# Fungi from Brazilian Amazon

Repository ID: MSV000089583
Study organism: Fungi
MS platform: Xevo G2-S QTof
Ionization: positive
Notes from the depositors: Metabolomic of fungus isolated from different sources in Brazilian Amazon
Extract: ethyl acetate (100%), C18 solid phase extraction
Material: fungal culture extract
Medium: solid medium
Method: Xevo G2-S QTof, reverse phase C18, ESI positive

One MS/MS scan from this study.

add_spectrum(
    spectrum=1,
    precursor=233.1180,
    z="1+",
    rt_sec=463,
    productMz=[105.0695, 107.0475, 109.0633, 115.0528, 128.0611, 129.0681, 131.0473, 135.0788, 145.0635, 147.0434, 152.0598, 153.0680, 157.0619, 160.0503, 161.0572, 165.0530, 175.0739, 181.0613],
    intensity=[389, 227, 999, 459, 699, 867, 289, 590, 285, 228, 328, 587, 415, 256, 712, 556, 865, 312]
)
Composition C14H17O3+; not identified further. Confidence 0.97.
Fragment ions: 105.0695 C8H9+; 107.0475 C7H7O+; 109.0633 C7H9O+; 115.0528 C9H7+; 129.0681 C10H9+; 131.0473 C9H7O+; 135.0788 C9H11O+ (C5H6O2 lost); 145.0635 C10H9O+ (C4H8O2 lost); 147.0434 C9H7O2+ (C5H10O lost); 153.0680 C12H9+ (C2H8O3 lost); 165.0530 C9H9O3+ (C5H8 lost); 175.0739 C11H11O2+ (C3H6O lost)
